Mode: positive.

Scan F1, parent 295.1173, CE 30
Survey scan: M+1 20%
85.0284(2) [C4H5O2+];97.0284(10) [C5H5O2+ (loss of C10H14O4)];99.0440(2) [C5H7O2+ (loss of C10H12O4)];107.0854(3);127.0389(5) [C6H7O3+ (loss of C9H12O3)];133.0647(100) [C9H9O+ (loss of C6H10O5)];151.0753(5) [C9H11O2+ (loss of C6H8O4)];277.1065(2) [C15H17O5+ (loss of H2O)];295.1174(3) [precursor]
Call: Level 3: related to the [M+H-H2O]+ ion of 1-O-trans-cinnamoyl-beta-D-glucopyranose, O=C(C=Cc1ccccc1)OC1OC(CO)C(O)C(O)C1O, with +H2 (+2.0157 Da). (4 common, 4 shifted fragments) That gives C15H19O6+. The link is tentative. Retention 0.7 min.

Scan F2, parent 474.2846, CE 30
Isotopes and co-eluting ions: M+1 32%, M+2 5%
83.0490(2);91.0542(2);105.0698(5) [C8H9+];107.0856(4);111.0439(3);119.0855(100) [C9H11+];129.0545(6) [C6H9O3+];133.1010(92) [C10H13+];135.0803(28) [C9H11O+];147.0651(6) [C6H11O4+];149.0961(27) [C10H13O+];281.1382(6) [C15H21O5+ (loss of C12H19NO)];295.1538(5) [C16H23O5+ (loss of C11H17NO)];429.2267(25) [C25H33O6+ (loss of C2H7N)];474.2852(3) [precursor]
Call: Ion formula probably C27H40NO6+. Estimated probability 0.81. Retention 0.7 min.

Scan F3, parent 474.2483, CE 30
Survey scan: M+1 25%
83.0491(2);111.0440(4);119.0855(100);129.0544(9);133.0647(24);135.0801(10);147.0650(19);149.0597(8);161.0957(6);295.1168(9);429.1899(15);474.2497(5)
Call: No annotation. Retention 0.6 min.

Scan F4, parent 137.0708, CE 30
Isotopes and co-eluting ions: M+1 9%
92.0496(1) [C6H6N+ (loss of CH3NO)];94.0400(1);94.0651(9) [C6H8N+ (loss of HNCO)];96.0444(1) [C5H6NO+ (loss of C2H3N)];110.0347(1);110.0598(3) [C6H8NO+ (loss of HCN)];119.0351(1);137.0709(100) [precursor]
Call: Ion formula C7H9N2O+; adduct and structure open. Estimated probability 1.00. Retention 0.4 min.

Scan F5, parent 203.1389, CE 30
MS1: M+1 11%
70.0649(3) [C4H8N+ (loss of C5H11NO3)];71.0856(14) [C5H11+ (loss of C4H8N2O3)];79.0537(3) [C6H7+ (loss of C3H12N2O3)];81.0696(3) [C6H9+ (loss of C3H10N2O3)];83.0487(3) [C5H7O+ (loss of C4H12N2O2)];85.0397(14) [C3H5N2O+ (loss of C6H14O2)];86.0961(3) [C5H12N+ (loss of C4H7NO3)];87.0554(23) [C3H7N2O+ (loss of C6H12O2)];89.0346(22) [C2H5N2O2+ (loss of C7H14O)];97.1008(3) [C7H13+ (loss of C2H6N2O3)];99.0805(16) [C6H11O+ (loss of C3H8N2O2)];107.0855(7) [C8H11+ (loss of CH8N2O3)];114.1277(22) [C7H16N+ (loss of C2H3NO3)];116.0702(4) [C5H10NO2+ (loss of C4H9NO)];124.1116(6) [C8H14N+ (loss of CH5NO3)];125.0961(14) [C8H13O+ (loss of CH6N2O2)];142.1227(56) [C8H16NO+ (loss of CH3NO2)];143.1065(10) [C8H15O2+ (loss of CH4N2O)];161.0782(3);168.1020(6) [C9H14NO2+ (loss of H2O + NH3)];185.1281(5) [C9H17N2O2+ (loss of H2O)];203.1384(100) [precursor]
Call: Ion formula C9H19N2O3+; adduct and structure open. Estimated probability 1.00. Retention 0.4 min.

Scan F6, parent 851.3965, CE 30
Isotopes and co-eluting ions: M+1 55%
437.1930(100) [C24H30NaO6+]
Call: Likely formula C24H30O6 ([2M+Na]+, ion C48H60NaO12+). This ion alone may not settle the call. Estimated probability 0.92. Retention 0.7 min.

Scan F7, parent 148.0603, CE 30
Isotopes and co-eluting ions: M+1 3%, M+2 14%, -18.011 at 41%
84.0444(100) [C4H6NO+ (loss of CH2O2 + H2O)];85.0285(2);102.0550(31) [C4H8NO2+ (loss of CH2O2)];130.0497(30) [C5H8NO3+ (loss of H2O)];148.0600(10) [precursor]
Call: glutamic acid, NC(CCC(=O)O)C(=O)O; C5H9NO4, [M+H]+. No standard was run. Likely class: Carboxylic acids and derivatives. Estimated probability 0.94. Retention 0.4 min.
Structure candidates for C5H9NO4 [M+H]+, most likely first: glutamic acid, NC(CCC(=O)O)C(=O)O: 0.94; something else: 0.06

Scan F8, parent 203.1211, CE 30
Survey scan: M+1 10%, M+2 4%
71.0604(4) [C3H7N2+ (loss of C6H12OS)];76.0215(4) [C2H6NS+ (loss of C7H13NO)];83.0855(10) [C6H11+ (loss of C3H8N2OS)];121.0430(67) [C3H9N2OS+ (loss of C6H10)];158.0634(3);203.1211(100) [precursor]
Call: Likely formula C9H18N2OS ([M+H]+, ion C9H19N2OS+). Estimated probability 0.87. Retention 0.6 min.

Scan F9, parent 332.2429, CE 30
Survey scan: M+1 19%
85.0284(74) [C4H5O2+];103.0389(3) [C4H7O3+];135.1167(4) [C10H15+ (loss of C7H19NO5)];144.1018(3) [C7H14NO2+ (loss of C10H20O3)];145.0494(9) [C6H9O4+ (loss of C11H25NO)];153.1275(4) [C10H17O+ (loss of C7H17NO4)];255.1588(5) [C14H23O4+ (loss of C3H11NO)];273.1701(4) [C14H25O5+ (loss of C3H9N)];332.2429(100) [precursor]
Call: Lipid: CAR 10:0;O (C17H33NO5, [M+H]+). The places of the oxygens and of any double bond are not determined. Retention 0.5 min.

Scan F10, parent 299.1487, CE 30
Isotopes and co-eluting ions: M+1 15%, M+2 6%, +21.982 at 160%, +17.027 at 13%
71.0491(3);81.0335(3);83.0491(23) [C5H7O+];85.0284(19) [C4H5O2+];87.0441(8) [C4H7O2+];99.0440(5) [C5H7O2+];103.0390(9) [C4H7O3+ (loss of C11H16O3)];107.0855(44) [C8H11+ (loss of C7H12O6)];111.0440(24) [C6H7O2+ (loss of C9H16O4)];119.0855(4) [C9H11+ (loss of C6H12O6)];129.0545(44) [C6H9O3+ (loss of C9H14O3)];135.0803(100) [C9H11O+ (loss of C6H12O5)];147.0651(23) [C6H11O4+ (loss of C9H12O2)];165.0758(15) [C6H13O5+ (loss of C9H10O)]
Call: Likely formula C15H22O6 ([M+H]+, ion C15H23O6+). Estimated probability 0.98. Retention 0.4 min.
Structure candidates for C15H22O6 [M+H]+, most likely first: Cc1ccc(C2OCC(O)C(C(O)C(O)CO)O2)cc1C: 0.17; Cc1ccc(C2OC(CO)C(O)C(C(O)CO)O2)cc1C: 0.08; Cc1ccc(C2OCC(O)C(C(O)C(O)CO)O2)c(C)c1: 0.06; something else: 0.69

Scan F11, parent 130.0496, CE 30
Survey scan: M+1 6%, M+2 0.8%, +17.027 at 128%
74.0964(3);84.0444(100) [C4H6NO+ (loss of CH2O2)];85.0283(5) [C4H5O2+ (loss of CH3NO)];88.1120(25);102.0544(3);130.0497(26) [precursor]
Call: Ion formula C5H8NO3+; adduct and structure open. Estimated probability 0.98. Retention 0.4 min.

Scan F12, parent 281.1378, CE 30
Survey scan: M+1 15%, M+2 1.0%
81.0335(4) [C5H5O+];83.0491(11) [C5H7O+ (loss of C10H14O4)];85.0284(11) [C4H5O2+ (loss of C11H16O3)];87.0440(2);91.0390(9) [C3H7O3+ (loss of C12H14O2)];99.0441(3);107.0854(37) [C8H11+ (loss of C7H10O5)];111.0440(10) [C6H7O2+ (loss of C9H14O3)];119.0855(8) [C9H11+ (loss of C6H10O5)];129.0545(12) [C6H9O3+ (loss of C9H12O2)];135.0803(100) [C9H11O+ (loss of C6H10O4)];147.0651(9) [C6H11O4+ (loss of C9H10O)];281.1388(3) [precursor]
Call: Ion formula C15H21O5+; adduct and structure open. Estimated probability 0.99. Retention 0.7 min.
Structure candidates for C15H22O6 [M+H-H2O]+, most likely first: Cc1ccc(C2OC(CO)C(O)C(C(O)CO)O2)cc1C: 0.09; Cc1ccc(C2OCC(O)C(C(O)C(O)CO)O2)c(C)c1: 0.05; something else: 0.86

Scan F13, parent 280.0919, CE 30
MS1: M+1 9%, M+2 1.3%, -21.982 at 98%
86.0964(11) [C5H12N+ (loss of C3H8NaO6P)];104.1069(54) [C5H14NO+ choline];221.0183(100) [C5H11NaO6P+ (*CCOP(=O)([O-])OCC(O)CO)];280.0918(59) [precursor]
Call: Glycero-3-phosphocholine, C[N+](C)(C)CCOP(=O)([O-])OCC(O)CO; C8H20NO6P, [M+Na]+. No standard was run. Estimated probability 0.98. Retention 0.4 min.
Structure candidates for C8H20NO6P [M+Na]+, most likely first: Glycero-3-phosphocholine, C[N+](C)(C)CCOP(=O)([O-])OCC(O)CO: 0.98; something else: 0.02

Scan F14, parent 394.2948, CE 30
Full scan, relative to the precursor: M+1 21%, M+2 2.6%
79.0543(3) [C6H7+];81.0699(6) [C6H9+];83.0856(2);85.0284(74) [C4H5O2+];93.0699(8) [C7H9+];95.0855(5) [C7H11+];107.0856(7) [C8H11+];109.1010(3) [C8H13+];121.1012(5) [C9H13+];135.1166(4) [C10H15+];144.1022(4) [C7H14NO2+];149.1328(2);157.0497(4) [C7H9O4+];191.1796(5) [C14H23+];215.1787(3) [C16H23+ (loss of C7H17NO4)];394.2950(100) [precursor]
Call: Ion formula C23H40NO4+; adduct and structure open. Likely class: Fatty Acyls. Estimated probability 1.00. Retention 0.7 min.

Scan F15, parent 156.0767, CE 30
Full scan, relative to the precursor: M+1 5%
83.0603(3);84.0808(5) [C5H10N+ (loss of CN2O2)];95.0602(6) [C5H7N2+ (loss of CH3NO2)];110.0711(100) [C5H8N3+ histidine immonium];111.0915(35);112.0758(2);156.0767(28) [precursor]
Call: histidine, NC(Cc1c[nH]cn1)C(=O)O; C6H9N3O2, [M+H]+. No standard was run. Estimated probability 0.91. Retention 0.5 min.
Structure candidates for C6H9N3O2 [M+H]+, most likely first: histidine, NC(Cc1c[nH]cn1)C(=O)O: 0.91; something else: 0.09

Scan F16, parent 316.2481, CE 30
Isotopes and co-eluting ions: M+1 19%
85.0284(100) [C4H5O2+];144.1018(2);155.1429(6) [C10H19O+ (loss of C7H15NO3)];257.1746(13) [C14H25O4+ (loss of C3H9N)];316.2481(73) [precursor]
Call: Ion formula C17H34NO4+; adduct and structure open. Estimated probability 1.00. Retention 0.5 min.

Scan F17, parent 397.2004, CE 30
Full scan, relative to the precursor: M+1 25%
119.0854(100) [C9H11+];133.0647(3);397.2007(4) [precursor]
Call: Ion formula C24H29O5+; adduct and structure open. Estimated probability 0.96. Retention 0.7 min.
Structure candidates for C24H30O6 [M+H-H2O]+, most likely first: Dimethyldibenzylidene sorbitol, Cc1ccc(C2OC3COC(c4ccc(C)c(C)c4)OC3C(C(O)CO)O2)cc1C: 0.21; Cc1ccc(C)c(C2OC3COC(c4cc(C)ccc4C)OC3C(C(O)CO)O2)c1: 0.07; something else: 0.72

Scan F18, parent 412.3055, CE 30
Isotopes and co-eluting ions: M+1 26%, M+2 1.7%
81.0698(4) [C6H9+];85.0284(70) [C4H5O2+];93.0701(3);95.0854(5) [C7H11+];103.0389(2);107.0854(2);109.1012(4) [C8H13+];121.1011(4) [C9H13+];123.1170(1);135.1167(3) [C10H15+];144.1017(4) [C7H14NO2+];145.0495(7) [C6H9O4+];191.1791(4) [C14H23+];412.3052(100) [precursor]
Call: Lipid: CAR 16:2;O (C23H41NO5, [M+H]+). Retention 0.6 min.

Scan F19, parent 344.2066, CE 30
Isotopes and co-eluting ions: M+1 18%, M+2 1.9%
83.0493(6) [C5H7O+];85.0283(5) [C4H5O2+];87.0442(5) [C4H7O2+];89.0598(3);103.0389(3);107.0854(16) [C8H11+];111.0438(10) [C6H7O2+];119.0856(7) [C9H11+];129.0545(40) [C6H9O3+];135.0804(100) [C9H11O+];147.0652(22) [C6H11O4+ (loss of C11H19NO2)];165.0757(61) [C6H13O5+ (loss of C11H17NO)];217.7877(3);299.1491(12) [C15H23O6+ (loss of C2H7N)];327.2006(5)
Call: Ion formula probably C17H30NO6+. Estimated probability 0.64. Retention 0.4 min.

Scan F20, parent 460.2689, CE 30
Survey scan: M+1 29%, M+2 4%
107.0854(4) [C8H11+];119.0855(100) [C9H11+];129.0543(3);135.0803(26) [C9H11O+];147.0654(2);281.1385(4);415.2112(9) [C24H31O6+ (loss of C2H7N)]
Call: Precursor ion composition C26H38NO6+; no structure assigned. Retention 0.7 min.

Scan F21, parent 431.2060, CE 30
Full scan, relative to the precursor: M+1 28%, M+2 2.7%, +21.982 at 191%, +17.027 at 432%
91.0544(3);107.0855(3);115.0542(3);117.0699(34) [C9H9+];119.0855(100) [C9H11+];133.0647(7) [C9H9O+];135.0804(39) [C9H11O+];151.0754(3);274.0992(3)
Call: Ion formula probably C24H31O7+. Estimated probability 0.63. Retention 0.5 min.

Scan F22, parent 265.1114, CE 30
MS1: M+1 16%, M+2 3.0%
81.0447(3);122.0712(100) [C6H8N3+ (loss of C6H9NOS)];144.0477(26) [C6H10NOS+ (loss of C6H7N3)];265.1121(3) [precursor]
Call: Ion formula C12H17N4OS+; adduct and structure open. Likely class: Diazines. Estimated probability 1.00. Retention 0.4 min.

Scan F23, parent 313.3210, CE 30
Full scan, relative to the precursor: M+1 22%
71.0856(2) [C5H11+];142.1590(38) [C9H20N+ (loss of C10H21NO)];172.1695(39) [C10H22NO+ (loss of C9H19N)];184.1696(1);220.0912(1);313.3210(100) [precursor]
Call: Likely formula C19H40N2O ([M+H]+, ion C19H41N2O+). Estimated probability 1.00. Retention 0.7 min.
Structure candidates for C19H40N2O [M+H]+, most likely first: CCCCCCCCNCCC(=O)NCCCCCCCC (in silico): 0.10; something else: 0.90

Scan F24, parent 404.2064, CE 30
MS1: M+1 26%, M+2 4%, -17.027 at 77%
85.0283(4);93.0698(7) [C7H9+];105.0699(100) [C8H9+];111.0439(2);119.0486(4) [C8H7O+];121.0647(47) [C8H9O+];129.0541(8) [C6H9O3+];147.0653(9) [C6H11O4+];267.1230(6) [C14H19O5+ (loss of C8H11NO)];387.1775(5)
Call: Likely formula C22H26O6 ([M+NH4]+, ion C22H30NO6+). Estimated probability 0.97. Retention 0.6 min.
Structure candidates for C22H26O6 [M+NH4]+, most likely first: Cc1ccc(C2OC3COC(c4ccc(C)cc4)OC3C(C(O)CO)O2)cc1: 0.47; Cc1ccc(C2OCC(C(O)C(O)C3COC(c4ccc(C)cc4)O3)O2)cc1: 0.09; Cc1ccccc1C1OC2COC(c3ccccc3C)OC2C(C(O)CO)O1: 0.04; Cc1ccc(C2OCC(C3OC(c4ccc(C)cc4)OC3C(O)CO)O2)cc1: 0.03; something else: 0.37

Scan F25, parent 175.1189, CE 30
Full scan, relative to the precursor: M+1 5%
70.0652(51) [C4H8N+ (loss of C2H7N3O2)];72.0809(4);112.0869(5) [C5H10N3+ (loss of CH5NO2)];114.1025(2);115.0865(2);116.0706(47) [C5H10NO2+ (*CCCC(N)C(=O)O)];130.0974(18) [C5H12N3O+ (loss of CH3NO)];157.1083(4);158.0923(20) [C6H12N3O2+ (loss of NH3)];175.1189(100) [precursor]
Call: Neutral formula C6H14N4O2 ([M+H]+); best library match Arginine, SMILES O=C(O)C(N)CCCN=C(N)N. Retention 0.4 min.

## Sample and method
Organism or sample type: Homo sapiens
Mass spectrometer: Thermo Q Exactive HF hybrid Orbitrap
Genotype: HADHA mutant
Material: iPSC-derived cardiomyocytes
Time: 12 days
Mass range: lowmz
Method: reversed phase C18, positive mode
Treatment: fatty acid supplementation
Title: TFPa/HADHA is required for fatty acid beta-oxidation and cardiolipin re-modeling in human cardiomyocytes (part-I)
